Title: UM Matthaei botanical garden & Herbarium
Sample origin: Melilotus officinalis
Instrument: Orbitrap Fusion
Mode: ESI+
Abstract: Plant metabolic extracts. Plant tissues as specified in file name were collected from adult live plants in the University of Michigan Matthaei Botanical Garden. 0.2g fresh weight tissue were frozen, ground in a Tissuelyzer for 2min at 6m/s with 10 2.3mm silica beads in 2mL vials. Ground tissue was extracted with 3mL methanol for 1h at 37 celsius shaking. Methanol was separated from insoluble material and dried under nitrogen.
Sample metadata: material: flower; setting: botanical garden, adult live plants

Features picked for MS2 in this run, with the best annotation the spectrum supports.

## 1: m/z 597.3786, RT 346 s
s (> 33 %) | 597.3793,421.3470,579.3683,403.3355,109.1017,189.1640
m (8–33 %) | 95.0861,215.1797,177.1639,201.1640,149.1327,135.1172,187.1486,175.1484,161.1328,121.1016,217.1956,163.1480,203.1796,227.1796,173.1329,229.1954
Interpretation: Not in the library, but it fragments like a known compound (CC(=O)OCC1(C)C(OC(C)=O)CCC2(C)CC3CCC4=C(CC(=O)C5C4(C)CCC(OC(C)=O)C5(C)C)CC3(C)CC21) offset by -2.0157 = -H2. Likely C36H52O7, observed as [M+H]+. Most simply two fewer hydrogens (one more ring or double bond), position undetermined. The scaffold is a hypothesis.
Annotated peaks: m/z 95.0861 C7H11+; m/z 109.1017 C8H13+; m/z 121.1016 C9H13+; m/z 135.1172 C10H15+; m/z 149.1327 C11H17+; m/z 161.1328 C12H17+; m/z 163.1480 C12H19+; m/z 173.1329 C13H17+; m/z 175.1484 C13H19+; m/z 177.1639 C13H21+; m/z 187.1486 C14H19+; m/z 189.1640 C14H21+; m/z 201.1640 C15H21+; m/z 203.1796 C15H23+; m/z 215.1797 C16H23+; m/z 217.1956 C16H25+; m/z 227.1796 C17H23+; m/z 229.1954 C17H25+; m/z 403.3355 C30H43+; m/z 421.3470 C30H45O+; m/z 579.3683 C36H51O6+ loss of H2O; m/z 597.3793 C36H53O7+ precursor

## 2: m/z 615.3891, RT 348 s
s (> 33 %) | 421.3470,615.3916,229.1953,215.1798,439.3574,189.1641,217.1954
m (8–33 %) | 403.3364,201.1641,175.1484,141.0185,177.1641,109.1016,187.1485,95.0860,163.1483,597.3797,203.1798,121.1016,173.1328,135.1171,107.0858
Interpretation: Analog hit: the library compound | CC(=O)OCC1(C)C(OC(C)=O)CCC2(C)CC3CCC4C(=CC(=O)C5C(C)(C)C(OC(C)=O)CCC45C)CC3(C)CC21 | [M+H]+ | delta +15.9949 | +O. So [M+H]+ of C36H54O8. Reads as an extra oxygen (hydroxylated or oxidized form). Treat the relationship as a lead only.
Annotated peaks: m/z 95.0860 C7H11+; m/z 107.0858 C8H11+; m/z 109.1016 C8H13+; m/z 121.1016 C9H13+; m/z 135.1171 C10H15+; m/z 141.0185 C6H5O4+; m/z 163.1483 C12H19+; m/z 173.1328 C13H17+; m/z 175.1484 C13H19+; m/z 177.1641 C13H21+; m/z 187.1485 C14H19+; m/z 189.1641 C14H21+; m/z 201.1641 C15H21+; m/z 203.1798 C15H23+; m/z 215.1798 C16H23+; m/z 217.1954 C16H25+; m/z 229.1953 C17H25+; m/z 421.3470 C30H45O+; m/z 439.3574 C30H47O2+; m/z 597.3797 C36H53O7+ loss of H2O; m/z 615.3916 C36H55O8+ precursor

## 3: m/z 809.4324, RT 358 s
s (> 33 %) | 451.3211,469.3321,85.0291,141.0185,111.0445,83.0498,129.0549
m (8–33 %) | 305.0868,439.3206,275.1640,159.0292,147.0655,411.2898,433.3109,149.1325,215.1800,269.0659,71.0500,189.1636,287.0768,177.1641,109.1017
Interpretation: Likely formula C42H64O15 ([M+H]+, ion C42H65O15+). Estimated probability 0.96.
Annotated peaks: m/z 71.0500 C4H7O+; m/z 83.0498 C5H7O+; m/z 85.0291 C4H5O2+; m/z 109.1017 C8H13+; m/z 111.0445 C6H7O2+; m/z 129.0549 C6H9O3+; m/z 141.0185 C6H5O4+; m/z 147.0655 C6H11O4+; m/z 149.1325 C11H17+; m/z 159.0292 C6H7O5+; m/z 177.1641 C13H21+; m/z 189.1636 C14H21+; m/z 215.1800 C16H23+; m/z 269.0659 C12H13O7+; m/z 275.1640 C17H23O3+; m/z 287.0768 C12H15O8+; m/z 305.0868 C12H17O9+; m/z 411.2898 C27H39O3+; m/z 433.3109 C30H41O2+; m/z 439.3206 C29H43O3+; m/z 451.3211 C30H43O3+; m/z 469.3321 C30H45O4+

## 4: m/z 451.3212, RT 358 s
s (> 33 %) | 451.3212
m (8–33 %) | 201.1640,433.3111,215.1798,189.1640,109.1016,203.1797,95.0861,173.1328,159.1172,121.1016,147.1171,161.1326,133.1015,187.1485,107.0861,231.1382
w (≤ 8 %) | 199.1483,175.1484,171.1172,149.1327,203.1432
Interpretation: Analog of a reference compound (CC(=CCCC(C)C1CCC2(C)C3=CCC4C(C)(C)C(=O)CCC4(C)C3CCC12C)C(=O)O); mass difference -4.0313, -H4. Ion C30H43O3+, neutral C30H42O3. Treat the relationship as a lead only. May be an in-source fragment of 3.
Annotated peaks: m/z 95.0861 C7H11+; m/z 107.0861 C8H11+; m/z 109.1016 C8H13+; m/z 121.1016 C9H13+; m/z 133.1015 C10H13+; m/z 147.1171 C11H15+; m/z 149.1327 C11H17+; m/z 159.1172 C12H15+; m/z 161.1326 C12H17+; m/z 171.1172 C13H15+; m/z 173.1328 C13H17+; m/z 175.1484 C13H19+; m/z 187.1485 C14H19+; m/z 189.1640 C14H21+; m/z 199.1483 C15H19+; m/z 201.1640 C15H21+; m/z 203.1432 C14H19O+; m/z 203.1797 C15H23+; m/z 215.1798 C16H23+; m/z 231.1382 C15H19O2+; m/z 433.3111 C30H41O2+ loss of H2O; m/z 451.3212 C30H43O3+ precursor

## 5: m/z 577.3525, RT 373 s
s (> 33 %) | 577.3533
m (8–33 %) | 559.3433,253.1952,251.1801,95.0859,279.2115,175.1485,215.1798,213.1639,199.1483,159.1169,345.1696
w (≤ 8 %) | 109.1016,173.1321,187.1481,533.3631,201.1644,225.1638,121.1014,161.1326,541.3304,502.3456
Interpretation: Best ion formula, uncertain: C36H49O6+. Estimated probability 0.65.
Annotated peaks: m/z 95.0859 C7H11+; m/z 109.1016 C8H13+; m/z 121.1014 C9H13+; m/z 159.1169 C12H15+; m/z 161.1326 C12H17+; m/z 173.1321 C13H17+; m/z 175.1485 C13H19+; m/z 187.1481 C14H19+; m/z 199.1483 C15H19+; m/z 201.1644 C15H21+; m/z 213.1639 C16H21+; m/z 215.1798 C16H23+; m/z 225.1638 C17H21+; m/z 251.1801 C19H23+; m/z 253.1952 C19H25+; m/z 279.2115 C21H27+; m/z 345.1696 C20H25O5+; m/z 502.3456 C34H46O3+•; m/z 533.3631 C35H49O4+ loss of CO2; m/z 541.3304 C36H45O4+ loss of 2 H2O; m/z 559.3433 C36H47O5+ loss of H2O; m/z 577.3533 C36H49O6+ precursor
